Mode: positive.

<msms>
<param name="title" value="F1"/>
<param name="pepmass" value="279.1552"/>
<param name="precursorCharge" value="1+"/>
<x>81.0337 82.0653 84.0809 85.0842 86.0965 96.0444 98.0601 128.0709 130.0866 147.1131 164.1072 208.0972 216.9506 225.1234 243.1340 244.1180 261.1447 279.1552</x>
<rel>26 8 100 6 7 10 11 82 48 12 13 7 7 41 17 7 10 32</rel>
<annotation>"C5H5O+" "C5H8N+" "C5H10N+" "" "C5H12N+" "C5H6NO+" "C5H8NO+" "C6H10NO2+" "C6H12NO2+" "C6H15N2O2+" "C10H14NO+" "C11H14NO3+ (H9NO3 lost)" "" "C11H17N2O3+ (3 H2O lost)" "C11H19N2O4+ (2 H2O lost)" "" "C11H21N2O5+ (H2O lost)" "precursor"</annotation>
</msms>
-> Level 3: related to the [M+H]+ ion of fructosyl-lysine, NC(CCCCNCC(=O)C(O)C(O)C(O)CO)C(=O)O, with -CH2O (-30.0106 Da). Formula C11H22N2O6, [M+H]+. The link is tentative. Elutes at 0.2 min.

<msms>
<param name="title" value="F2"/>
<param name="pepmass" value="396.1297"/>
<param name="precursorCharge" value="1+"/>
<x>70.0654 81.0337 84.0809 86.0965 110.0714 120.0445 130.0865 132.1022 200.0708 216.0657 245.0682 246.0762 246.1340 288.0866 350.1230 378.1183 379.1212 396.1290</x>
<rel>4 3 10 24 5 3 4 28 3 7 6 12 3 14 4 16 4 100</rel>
<annotation>"C4H8N+" "C5H5O+" "C5H10N+" "C5H12N+" "" "C7H6NO+" "C6H12NO2+" "C6H14NO2+" "C12H10NO2+" "C12H10NO3+" "C13H11NO4+•" "C13H12NO4+" "" "C15H14NO5+" "C17H20NO7+ (CH2O2 lost)" "C18H20NO8+ (H2O lost)" "" "precursor"</annotation>
</msms>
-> Best ion formula, uncertain: C18H22NO9+. Elutes at 0.4 min.

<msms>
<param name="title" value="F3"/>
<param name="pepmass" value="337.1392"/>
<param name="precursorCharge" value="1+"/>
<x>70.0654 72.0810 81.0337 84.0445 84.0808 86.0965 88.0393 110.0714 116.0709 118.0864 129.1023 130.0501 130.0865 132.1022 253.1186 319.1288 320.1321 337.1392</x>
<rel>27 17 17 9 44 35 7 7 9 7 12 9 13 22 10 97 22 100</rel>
<annotation>"C4H8N+" "C4H10N+" "C5H5O+" "C4H6NO+" "C5H10N+" "C5H12N+" "C3H6NO2+" "" "C5H10NO2+" "C5H12NO2+" "C6H13N2O+" "C5H8NO3+" "C6H12NO2+" "C6H14NO2+" "C12H17N2O4+ (C4H4O2 lost)" "C16H19N2O5+ (H2O lost)" "" "precursor"</annotation>
</msms>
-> Best ion formula, uncertain: C16H21N2O6+. Elutes at 0.4 min.

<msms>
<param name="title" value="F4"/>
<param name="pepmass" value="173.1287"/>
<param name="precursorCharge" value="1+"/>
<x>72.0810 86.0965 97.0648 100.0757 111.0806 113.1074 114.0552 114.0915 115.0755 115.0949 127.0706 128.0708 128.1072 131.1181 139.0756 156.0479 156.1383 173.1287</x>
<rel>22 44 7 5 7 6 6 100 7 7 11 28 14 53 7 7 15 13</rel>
<annotation>"C4H10N+" "C5H12N+ (C3H5NO2 lost)" "C6H9O+ (C2H8N2O lost)" "C5H10NO+ (C3H7NO lost)" "C7H11O+ (CH6N2O lost)" "C6H13N2+ (C2H4O2 lost)" "C5H8NO2+ (C3H9N lost)" "C6H12NO+ (C2H5NO lost)" "C6H11O2+ (C2H6N2 lost)" "" "" "C6H10NO2+ (C2H7N lost)" "C7H14NO+ (CH3NO lost)" "C6H15N2O+ (C2H2O lost)" "" "" "" "precursor"</annotation>
</msms>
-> The ion is C8H17N2O2+. Class: Carboxylic acids and derivatives. May be an in-source fragment. Elutes at 0.5 min.

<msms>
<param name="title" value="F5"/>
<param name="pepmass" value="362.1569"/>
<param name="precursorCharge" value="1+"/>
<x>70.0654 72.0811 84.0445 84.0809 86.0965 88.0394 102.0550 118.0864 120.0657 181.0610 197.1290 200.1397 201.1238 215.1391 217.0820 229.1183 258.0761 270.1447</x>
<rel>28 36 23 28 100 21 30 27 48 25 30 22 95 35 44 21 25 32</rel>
<annotation>"C4H8N+" "C4H10N+" "C4H6NO+" "C5H10N+" "C5H12N+" "C3H6NO2+" "C4H8NO2+" "C5H12NO2+" "C4H10NO3+" "C8H9N2O3+" "C10H17N2O2+" "C9H18N3O2+" "C9H17N2O3+" "C10H19N2O3+" "C8H13N2O5+" "C10H17N2O4+" "" "C12H20N3O4+ (C2H4O4 lost)"</annotation>
</msms>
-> Ion C14H24N3O8+, likely [M+H]+ of C14H23N3O8; structure open. Elutes at 0.5 min.

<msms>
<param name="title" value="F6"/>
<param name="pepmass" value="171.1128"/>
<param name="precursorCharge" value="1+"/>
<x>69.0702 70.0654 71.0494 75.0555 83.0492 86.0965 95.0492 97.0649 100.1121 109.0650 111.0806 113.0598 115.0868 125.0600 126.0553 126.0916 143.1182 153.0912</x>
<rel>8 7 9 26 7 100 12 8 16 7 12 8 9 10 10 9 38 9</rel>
<annotation>"C5H9+" "C4H8N+" "C4H7O+" "C2H7N2O+ (C6H8O lost)" "C5H7O+ (C3H8N2O lost)" "C5H12N+ (C3H3NO2 lost)" "C6H7O+ (C2H8N2O lost)" "C6H9O+ (C2H6N2O lost)" "C6H14N+ (C2HNO2 lost)" "C7H9O+ (CH6N2O lost)" "C7H11O+ (CH4N2O lost)" "C6H9O2+ (C2H6N2 lost)" "C5H11N2O+ (C3H4O lost)" "C7H9O2+ (CH6N2 lost)" "C6H8NO2+ (C2H7N lost)" "C7H12NO+ (CH3NO lost)" "C7H15N2O+ (CO lost)" ""</annotation>
</msms>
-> The ion is C8H15N2O2+. Elutes at 0.6 min.

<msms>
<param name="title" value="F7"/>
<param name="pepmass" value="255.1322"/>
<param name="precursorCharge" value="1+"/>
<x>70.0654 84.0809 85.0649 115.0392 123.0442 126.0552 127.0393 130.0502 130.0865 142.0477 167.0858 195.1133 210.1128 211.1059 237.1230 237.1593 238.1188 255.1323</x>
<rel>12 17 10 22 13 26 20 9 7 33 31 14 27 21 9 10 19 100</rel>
<annotation>"C4H8N+" "C5H10N+" "C5H9O+" "C5H7O3+" "C7H7O2+" "C6H8NO2+" "C6H7O3+" "C5H8NO3+" "C6H12NO2+" "C4H9NNaO3+" "" "C10H15N2O2+ (H5NaO2 lost)" "" "C8H16N2NaO3+ (C2H4O lost)" "" "" "" "precursor"</annotation>
</msms>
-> Ion C10H20N2NaO4+, likely [M+Na]+ of C10H20N2O4; structure open. Elutes at 0.6 min.

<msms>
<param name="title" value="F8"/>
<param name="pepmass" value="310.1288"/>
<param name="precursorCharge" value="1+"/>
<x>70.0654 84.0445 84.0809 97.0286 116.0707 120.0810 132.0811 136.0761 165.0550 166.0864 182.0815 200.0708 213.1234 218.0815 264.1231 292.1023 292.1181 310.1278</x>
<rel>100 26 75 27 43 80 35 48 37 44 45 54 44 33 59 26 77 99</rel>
<annotation>"C4H8N+" "C4H6NO+" "C5H10N+" "C5H5O2+" "C5H10NO2+" "C8H10N+" "C9H10N+" "C8H10NO+" "C9H9O3+" "C9H12NO2+" "C9H12NO3+" "C12H10NO2+" "" "C12H12NO3+ (C3H8O3 lost)" "C14H18NO4+ (CH2O2 lost)" "" "C15H18NO5+ (H2O lost)" "precursor"</annotation>
</msms>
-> Best ion formula, uncertain: C15H20NO6+. Elutes at 0.6 min.

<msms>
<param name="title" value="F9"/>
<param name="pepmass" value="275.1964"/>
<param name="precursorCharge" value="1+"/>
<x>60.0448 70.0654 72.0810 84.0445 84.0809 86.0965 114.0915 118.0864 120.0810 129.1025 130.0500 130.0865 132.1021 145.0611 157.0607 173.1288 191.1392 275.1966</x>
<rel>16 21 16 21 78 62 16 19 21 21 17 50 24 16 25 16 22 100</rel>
<annotation>"C2H6NO+" "C4H8N+" "C4H10N+" "C4H6NO+" "C5H10N+" "C5H12N+" "C6H12NO+" "C5H12NO2+" "C8H10N+" "C6H13N2O+" "C5H8NO3+" "C6H12NO2+" "C6H14NO2+" "C5H9N2O3+" "" "C8H17N2O2+" "C8H19N2O3+ (C5H8O lost)" "precursor"</annotation>
</msms>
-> Best ion formula, uncertain: C13H27N2O4+. Elutes at 0.7 min.
Candidates for C13H26N2O4 [M+H]+, with the chance of each: 0.20 valinoctin A, CCCCCC(N)C(O)C(=O)NC(C(=O)O)C(C)C | 0.80 not listed

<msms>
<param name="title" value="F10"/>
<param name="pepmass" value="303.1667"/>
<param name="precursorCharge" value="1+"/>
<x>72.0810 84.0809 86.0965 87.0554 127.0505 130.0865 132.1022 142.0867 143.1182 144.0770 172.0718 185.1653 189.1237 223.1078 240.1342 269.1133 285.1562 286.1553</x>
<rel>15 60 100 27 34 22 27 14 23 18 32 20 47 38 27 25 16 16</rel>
<annotation>"C4H10N+" "C5H10N+" "C5H12N+" "C3H7N2O+" "C5H7N2O2+" "C6H12NO2+" "C6H14NO2+" "C7H12NO2+" "C7H15N2O+" "C5H10N3O2+" "C6H10N3O3+" "C10H21N2O+" "C8H17N2O3+" "C11H15N2O3+ (CH8N2O2 lost)" "C11H18N3O3+ (CH5NO2 lost)" "" "C12H21N4O4+ (H2O lost)" ""</annotation>
</msms>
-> Ion C12H23N4O5+, likely [M+H]+ of C12H22N4O5; structure open. Elutes at 0.7 min.
Candidates for C12H22N4O5 [M+H]+, with the chance of each: 0.11 Asn-Gly-Ile, CCC(C)C(NC(=O)CNC(=O)C(N)CC(N)=O)C(=O)O | 0.06 Asn-Gly-Leu, CC(C)CC(NC(=O)CNC(=O)C(N)CC(N)=O)C(=O)O | 0.83 not listed

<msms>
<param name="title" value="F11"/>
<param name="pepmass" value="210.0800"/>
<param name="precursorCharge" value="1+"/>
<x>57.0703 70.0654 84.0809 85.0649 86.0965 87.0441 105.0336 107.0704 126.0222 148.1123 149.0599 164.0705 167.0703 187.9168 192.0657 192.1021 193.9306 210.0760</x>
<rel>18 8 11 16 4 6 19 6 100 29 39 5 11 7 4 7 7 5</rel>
<annotation>"C4H9+" "C4H8N+" "C5H10N+" "C5H9O+" "C5H12N+" "C4H7O2+" "C7H5O+" "C4H11O3+" "C2H8NO3S+ (C5H8O lost)" "" "" "" "" "" "" "" "" ""</annotation>
</msms>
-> Ion C7H16NO4S+, likely [M+H]+ of C7H15NO4S; structure open. Elutes at 0.7 min.
Candidates for C7H15NO4S [M+H]+, with the chance of each: 0.06 Tau-C5:0, CCCCC(=O)NCCS(=O)(=O)O (in silico) | 0.05 CC(C)CC(=O)NCCS(=O)(=O)O (in silico) | 0.89 not listed

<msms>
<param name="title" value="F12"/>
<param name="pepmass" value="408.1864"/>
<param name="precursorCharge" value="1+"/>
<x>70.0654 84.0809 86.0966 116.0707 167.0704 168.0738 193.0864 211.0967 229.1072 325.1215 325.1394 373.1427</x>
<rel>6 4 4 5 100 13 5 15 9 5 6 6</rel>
<annotation>"" "" "" "" "C9H11O3+" "" "C11H13O3+" "C11H15O4+" "C11H17O5+" "" "" ""</annotation>
</msms>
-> Ion C17H30NO10+, likely [M+NH4]+ of C17H26O10; structure open. Elutes at 0.8 min.
Candidates for C17H26O10 [M+NH4]+, with the chance of each: 0.52 COc1cc(CC(O)CO)cc(OC)c1OC1OC(CO)C(O)C(O)C1O | 0.10 Todatriol glucoside, COc1cc(CC(O)COC2OC(CO)C(O)C(O)C2O)cc(O)c1OC | 0.06 COc1cc(CC(O)COC2OC(CO)C(O)C(O)C2O)cc(OC)c1O | 0.32 not listed

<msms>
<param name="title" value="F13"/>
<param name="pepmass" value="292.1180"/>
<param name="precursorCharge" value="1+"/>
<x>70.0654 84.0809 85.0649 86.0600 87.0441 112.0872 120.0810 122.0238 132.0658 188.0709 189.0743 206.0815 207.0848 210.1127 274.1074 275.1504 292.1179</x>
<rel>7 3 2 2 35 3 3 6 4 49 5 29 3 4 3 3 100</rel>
<annotation>"C4H8N+" "C5H10N+" "C5H9O+" "C4H8NO+" "C4H7O2+" "" "C8H10N+" "C6H4NO2+" "C5H10NO3+" "C11H10NO2+" "" "C11H12NO3+ (C4H6O2 lost)" "" "C11H16NO3+ (C4H2O2 lost)" "C15H16NO4+ (H2O lost)" "" "precursor"</annotation>
</msms>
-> Best ion formula, uncertain: C15H18NO5+. Elutes at 0.9 min.

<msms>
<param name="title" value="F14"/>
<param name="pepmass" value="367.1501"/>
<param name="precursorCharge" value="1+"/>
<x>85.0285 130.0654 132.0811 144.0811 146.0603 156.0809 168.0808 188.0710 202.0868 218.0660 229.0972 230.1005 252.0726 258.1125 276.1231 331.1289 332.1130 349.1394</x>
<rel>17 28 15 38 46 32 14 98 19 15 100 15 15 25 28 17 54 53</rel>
<annotation>"C4H5O2+" "C9H8N+" "C9H10N+" "C10H10N+" "C9H8NO+" "C11H10N+" "C12H10N+" "C11H10NO2+" "C12H12NO2+" "C8H12NO6+" "C13H13N2O2+" "" "" "C15H16NO3+" "C15H18NO4+ (C2H5NO3 lost)" "" "C17H18NO6+ (H2O + NH3 lost)" ""</annotation>
</msms>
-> [M+H]+ of C17H22N2O7. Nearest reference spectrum 1-beta-D-Glucopyranosyl-L-tryptophan, NC(Cc1cn(C2OC(CO)C(O)C(O)C2O)c2ccccc12)C(=O)O; the fit is partial, so an isomer is as likely. Elutes at 0.9 min.

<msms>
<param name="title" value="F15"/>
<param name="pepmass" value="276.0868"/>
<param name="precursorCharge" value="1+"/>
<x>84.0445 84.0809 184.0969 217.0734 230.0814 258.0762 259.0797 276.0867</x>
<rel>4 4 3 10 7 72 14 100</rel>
<annotation>"C4H6NO+" "" "" "C12H11NO3+•" "C13H12NO3+ (CH2O2 lost)" "C14H12NO4+ (H2O lost)" "" "precursor"</annotation>
</msms>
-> Ion C14H14NO5+, likely [M+H]+ of C14H13NO5; structure open. Elutes at 0.9 min.

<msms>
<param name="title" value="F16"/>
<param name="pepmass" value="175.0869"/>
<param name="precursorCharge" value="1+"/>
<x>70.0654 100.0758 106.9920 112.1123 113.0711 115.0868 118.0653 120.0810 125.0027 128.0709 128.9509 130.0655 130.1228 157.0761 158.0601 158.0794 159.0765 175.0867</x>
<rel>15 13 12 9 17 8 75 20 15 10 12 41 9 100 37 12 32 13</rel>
<annotation>"C4H8N+" "" "" "" "" "" "C8H8N+ (C2H3NO lost)" "C8H10N+ (C2HNO lost)" "" "" "" "C9H8N+ (CH3NO lost)" "" "C10H9N2+ (H2O lost)" "C10H8NO+ (NH3 lost)" "" "" "precursor"</annotation>
</msms>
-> Ion C10H11N2O+, likely [M+H]+ of C10H10N2O; structure open. Elutes at 0.9 min.
Candidates for C10H10N2O [M+H]+, with the chance of each: 0.33 2-amino-1-(1H-indol-3-yl)ethanone, NCC(=O)c1c[nH]c2ccccc12 | 0.67 not listed

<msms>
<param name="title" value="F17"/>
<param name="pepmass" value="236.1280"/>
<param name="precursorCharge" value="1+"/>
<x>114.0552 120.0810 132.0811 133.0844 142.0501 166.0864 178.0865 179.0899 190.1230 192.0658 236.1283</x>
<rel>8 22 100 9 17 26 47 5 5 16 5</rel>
<annotation>"C5H8NO2+" "C8H10N+" "C9H10N+" "" "C6H8NO3+ (C7H10 lost)" "C9H12NO2+ (C4H6O lost)" "C10H12NO2+ (C3H6O lost)" "" "C12H16NO+ (CH2O2 lost)" "C10H10NO3+ (C3H8 lost)" "precursor"</annotation>
</msms>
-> The ion is C13H18NO3+. Elutes at 1.0 min.

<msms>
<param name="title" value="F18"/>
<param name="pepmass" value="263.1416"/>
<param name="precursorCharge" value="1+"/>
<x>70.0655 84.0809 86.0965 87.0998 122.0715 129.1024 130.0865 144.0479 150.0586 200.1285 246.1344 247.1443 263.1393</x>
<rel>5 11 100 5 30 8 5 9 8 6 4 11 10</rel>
<annotation>"C4H8N+" "C5H10N+" "C5H12N+" "" "" "C6H13N2O+" "C6H12NO2+" "C6H10NOS+" "C5H12NO2S+" "" "" "" ""</annotation>
</msms>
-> C11H22N2O3S, [M+H]+: H-Ile-Met-OH or an isomer (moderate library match). CCC(C)C(N)C(=O)NC(CCSC)C(=O)O Ambiguous: Leu-met (CSCCC(NC(=O)C(N)CC(C)C)C(=O)O) fits too. Elutes at 1.0 min.

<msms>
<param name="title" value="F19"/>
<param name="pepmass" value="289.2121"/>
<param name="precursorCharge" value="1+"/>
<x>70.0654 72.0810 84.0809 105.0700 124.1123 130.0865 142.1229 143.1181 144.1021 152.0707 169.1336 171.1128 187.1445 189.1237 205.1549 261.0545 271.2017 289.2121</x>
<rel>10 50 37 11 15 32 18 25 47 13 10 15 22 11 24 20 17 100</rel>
<annotation>"C4H8N+" "C4H10N+" "C5H10N+" "C8H9+" "C8H14N+" "C6H12NO2+" "C8H16NO+" "C7H15N2O+" "C7H14NO2+" "C8H10NO2+" "C9H17N2O+" "C8H15N2O2+" "C9H19N2O2+" "C8H17N2O3+" "C9H21N2O3+ (C5H8O lost)" "" "C14H27N2O3+ (H2O lost)" "precursor"</annotation>
</msms>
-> Ion C14H29N2O4+, likely [M+H]+ of C14H28N2O4; structure open. Elutes at 1.1 min.

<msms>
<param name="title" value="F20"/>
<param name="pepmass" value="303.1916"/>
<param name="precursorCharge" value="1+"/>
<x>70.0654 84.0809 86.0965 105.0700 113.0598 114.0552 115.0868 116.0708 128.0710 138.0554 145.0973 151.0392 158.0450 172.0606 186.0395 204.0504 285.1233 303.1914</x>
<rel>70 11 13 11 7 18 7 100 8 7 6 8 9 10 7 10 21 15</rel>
<annotation>"C4H8N+" "C5H10N+" "C5H12N+" "C8H9+" "C6H9O2+" "C5H8NO2+" "C5H11N2O+" "C5H10NO2+" "C6H10NO2+" "C7H8NO2+" "C6H13N2O2+" "C8H7O3+" "C6H8NO4+" "C7H10NO4+" "" "" "" "precursor"</annotation>
</msms>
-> Best ion formula, uncertain: C14H27N2O5+. Class: Carboxylic acids and derivatives. Elutes at 1.1 min.
Candidates for C14H26N2O5 [M+H]+, with the chance of each: 0.19 9-[[(1S)-4-amino-1-carboxybutyl]amino]-9-oxononanoic acid, NCCCC(NC(=O)CCCCCCCC(=O)O)C(=O)O | 0.81 not listed

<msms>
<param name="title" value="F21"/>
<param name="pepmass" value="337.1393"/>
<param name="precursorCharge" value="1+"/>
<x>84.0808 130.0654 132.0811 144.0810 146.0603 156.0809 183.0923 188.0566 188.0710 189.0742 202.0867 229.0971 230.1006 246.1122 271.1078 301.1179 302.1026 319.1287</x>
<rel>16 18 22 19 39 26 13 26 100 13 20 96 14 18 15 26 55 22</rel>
<annotation>"C5H10N+" "C9H8N+" "C9H10N+" "C10H10N+" "C9H8NO+" "C11H10N+" "C12H11N2+" "C7H10NO5+" "C11H10NO2+" "" "C12H12NO2+" "C13H13N2O2+" "" "C14H16NO3+ (C2H5NO3 lost)" "C15H15N2O3+ (CH6O3 lost)" "C16H17N2O4+ (2 H2O lost)" "C16H16NO5+ (H2O + NH3 lost)" "C16H19N2O5+ (H2O lost)"</annotation>
</msms>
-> Ion C16H21N2O6+, likely [M+H]+ of C16H20N2O6; structure open. Elutes at 1.2 min.

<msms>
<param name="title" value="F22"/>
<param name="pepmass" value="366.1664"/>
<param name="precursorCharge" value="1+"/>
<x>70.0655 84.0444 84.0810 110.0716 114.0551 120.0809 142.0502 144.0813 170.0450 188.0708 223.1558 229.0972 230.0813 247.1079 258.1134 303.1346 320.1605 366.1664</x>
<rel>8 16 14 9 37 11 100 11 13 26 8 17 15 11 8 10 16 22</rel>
<annotation>"C4H8N+" "C4H6NO+" "C5H10N+" "C5H8N3+" "C5H8NO2+" "C8H10N+" "C6H8NO3+" "C10H10N+" "C7H8NO4+" "C11H10NO2+" "" "C13H13N2O2+" "C13H12NO3+" "C13H15N2O3+" "C15H16NO3+" "C16H19N2O4+ (CH5NO2 lost)" "C16H22N3O4+ (CH2O2 lost)" "precursor"</annotation>
</msms>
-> Best ion formula, uncertain: C17H24N3O6+. Elutes at 1.2 min.

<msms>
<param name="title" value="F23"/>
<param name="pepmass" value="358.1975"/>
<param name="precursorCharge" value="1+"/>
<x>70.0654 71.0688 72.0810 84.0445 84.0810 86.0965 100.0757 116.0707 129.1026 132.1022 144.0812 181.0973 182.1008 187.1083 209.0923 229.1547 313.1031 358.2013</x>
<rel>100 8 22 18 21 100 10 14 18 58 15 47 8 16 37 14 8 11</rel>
<annotation>"C4H8N+" "" "C4H10N+" "C4H6NO+" "C5H10N+" "C5H12N+" "C5H10NO+" "C5H10NO2+" "C6H13N2O+" "C6H14NO2+" "C10H10N+" "C9H13N2O2+" "" "C8H15N2O3+" "C10H13N2O3+" "C11H21N2O3+" "" "precursor"</annotation>
</msms>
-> Ion C16H28N3O6+, likely [M+H]+ of C16H27N3O6; structure open. Class: Carboxylic acids and derivatives. Elutes at 1.3 min.
Candidates for C16H27N3O6 [M+H]+, with the chance of each: 0.12 Pro-Glu-Ile, CCC(C)C(NC(=O)C(CCC(=O)O)NC(=O)C1CCCN1)C(=O)O | 0.03 Glu-Ile-Pro, CCC(C)C(NC(=O)C(N)CCC(=O)O)C(=O)N1CCCC1C(=O)O | 0.85 not listed

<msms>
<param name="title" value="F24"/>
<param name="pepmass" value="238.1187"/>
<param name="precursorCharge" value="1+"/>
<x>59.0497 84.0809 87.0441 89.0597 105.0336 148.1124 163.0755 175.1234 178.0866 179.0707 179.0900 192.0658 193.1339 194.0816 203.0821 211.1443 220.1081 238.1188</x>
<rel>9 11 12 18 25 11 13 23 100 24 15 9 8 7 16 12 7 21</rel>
<annotation>"C3H7O+" "C5H10N+" "C4H7O2+" "" "C7H5O+" "C10H14N+ (CH2N2O3 lost)" "C10H11O2+ (CH5N3O lost)" "" "C10H12NO2+ (CH4N2O lost)" "C10H11O3+ (CH5N3 lost)" "" "C10H10NO3+ (CH6N2 lost)" "" "C10H12NO3+ (CH4N2 lost)" "C11H11N2O2+ (H2O + NH3 lost)" "" "C11H14N3O2+ (H2O lost)" "precursor"</annotation>
</msms>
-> Ion C11H16N3O3+, likely [M+H]+ of C11H15N3O3; structure open. Elutes at 1.3 min.

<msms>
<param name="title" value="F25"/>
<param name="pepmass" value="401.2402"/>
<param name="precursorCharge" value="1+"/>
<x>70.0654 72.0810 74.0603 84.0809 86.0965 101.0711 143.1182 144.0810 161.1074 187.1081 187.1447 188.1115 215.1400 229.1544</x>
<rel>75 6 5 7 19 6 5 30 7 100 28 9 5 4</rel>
<annotation>"C4H8N+" "C4H10N+" "C3H8NO+" "C5H10N+" "C5H12N+" "C4H9N2O+" "C7H15N2O+" "C10H10N+" "C10H13N2+" "C8H15N2O3+" "C9H19N2O2+" "" "C10H19N2O3+" "C11H21N2O3+"</annotation>
</msms>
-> Ion C18H33N4O6+, likely [M+H]+ of C18H32N4O6; structure open. Class: Polypeptides. Elutes at 1.3 min.
Candidates for C18H32N4O6 [M+H]+, with the chance of each: 0.08 CCC(C)C(NC(=O)C(N)C(C)O)C(=O)N1CCCC1C(=O)NC(C)C(=O)O (in silico) | 0.06 CC(C)CC(NC(=O)C(N)C(C)O)C(=O)N1CCCC1C(=O)NC(C)C(=O)O (in silico) | 0.86 not listed

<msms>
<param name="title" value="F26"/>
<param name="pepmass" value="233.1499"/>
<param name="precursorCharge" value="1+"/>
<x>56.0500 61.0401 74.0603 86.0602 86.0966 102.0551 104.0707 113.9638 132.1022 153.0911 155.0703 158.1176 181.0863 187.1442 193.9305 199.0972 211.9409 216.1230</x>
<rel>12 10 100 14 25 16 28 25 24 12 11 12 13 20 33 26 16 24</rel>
<annotation>"C3H6N+" "" "C3H8NO+" "C4H8NO+" "C5H12N+" "C4H8NO2+" "C4H10NO2+" "" "C6H14NO2+" "C9H13O2+ (CH8N2O2 lost)" "C8H11O3+ (C2H10N2O lost)" "C8H16NO2+ (C2H5NO2 lost)" "" "C9H19N2O2+ (CH2O2 lost)" "" "" "" "C10H18NO4+ (NH3 lost)"</annotation>
</msms>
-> Ion C10H21N2O4+, likely [M+H]+ of C10H20N2O4; structure open. Class: Carboxylic acids and derivatives. Elutes at 1.4 min.
Candidates for C10H20N2O4 [M+H]+, with the chance of each: 0.07 Thr-Ile, CCC(C)C(NC(=O)C(N)C(C)O)C(=O)O | 0.07 Threonylleucine, CC(C)CC(NC(=O)C(N)C(C)O)C(=O)O | 0.86 not listed

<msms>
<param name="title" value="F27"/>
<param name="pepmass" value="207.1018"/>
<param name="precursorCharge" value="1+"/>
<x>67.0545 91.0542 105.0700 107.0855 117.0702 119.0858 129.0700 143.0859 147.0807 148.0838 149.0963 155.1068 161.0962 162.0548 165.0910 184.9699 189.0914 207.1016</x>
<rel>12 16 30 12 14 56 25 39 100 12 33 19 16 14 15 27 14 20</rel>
<annotation>"C5H7+" "C7H7+" "C8H9+" "C8H11+" "C9H9+ (C3H6O3 lost)" "C9H11+ (C3H4O3 lost)" "C10H9+ (C2H6O3 lost)" "C11H11+ (CH2O2 + H2O lost)" "C10H11O+ (C2H4O2 lost)" "" "C10H13O+ (C2H2O2 lost)" "" "C11H13O+ (CH2O2 lost)" "" "C10H13O2+ (C2H2O lost)" "" "C12H13O2+ (H2O lost)" "precursor"</annotation>
</msms>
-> Formula only (level 4): ion C12H15O3+; adduct uncertain. Elutes at 1.5 min.

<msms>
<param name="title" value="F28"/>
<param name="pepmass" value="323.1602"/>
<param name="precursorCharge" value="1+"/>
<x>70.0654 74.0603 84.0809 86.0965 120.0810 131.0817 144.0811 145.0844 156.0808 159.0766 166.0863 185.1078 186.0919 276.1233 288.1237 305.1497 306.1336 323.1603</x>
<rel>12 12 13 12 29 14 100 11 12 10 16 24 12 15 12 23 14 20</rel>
<annotation>"C4H8N+" "C3H8NO+" "C5H10N+" "C5H12N+" "C8H10N+" "C5H11N2O2+" "C10H10N+" "" "C11H10N+" "C6H11N2O3+" "C9H12NO2+" "C12H13N2+" "C12H12NO+" "C15H18NO4+ (CH5NO lost)" "C16H18NO4+ (H2O + NH3 lost)" "C16H21N2O4+ (H2O lost)" "C16H20NO5+ (NH3 lost)" "precursor"</annotation>
</msms>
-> Ion C16H23N2O5+, likely [M+H]+ of C16H22N2O5; structure open. Elutes at 1.6 min.

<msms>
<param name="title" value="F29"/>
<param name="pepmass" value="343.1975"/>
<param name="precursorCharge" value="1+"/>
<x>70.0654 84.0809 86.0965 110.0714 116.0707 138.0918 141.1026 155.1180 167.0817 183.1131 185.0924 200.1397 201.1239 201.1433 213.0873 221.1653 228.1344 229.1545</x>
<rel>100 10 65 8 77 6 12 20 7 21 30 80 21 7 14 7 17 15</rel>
<annotation>"C4H8N+" "C5H10N+" "C5H12N+" "C5H8N3+" "C5H10NO2+" "C8H12NO+" "C7H13N2O+" "C8H15N2O+" "C8H11N2O2+" "C9H15N2O2+" "C8H13N2O3+" "C9H18N3O2+" "C9H17N2O3+" "" "C9H13N2O4+" "C13H21N2O+" "C10H18N3O3+" "C11H21N2O3+"</annotation>
</msms>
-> Ion C15H27N4O5+, likely [M+H]+ of C15H26N4O5; structure open. Class: Carboxylic acids and derivatives. Elutes at 1.6 min.
Candidates for C15H26N4O5 [M+H]+, with the chance of each: 0.12 Asn-Ile-Pro, CCC(C)C(NC(=O)C(N)CC(N)=O)C(=O)N1CCCC1C(=O)O | 0.06 Asn-Leu-Pro, CC(C)CC(NC(=O)C(N)CC(N)=O)C(=O)N1CCCC1C(=O)O | 0.82 not listed
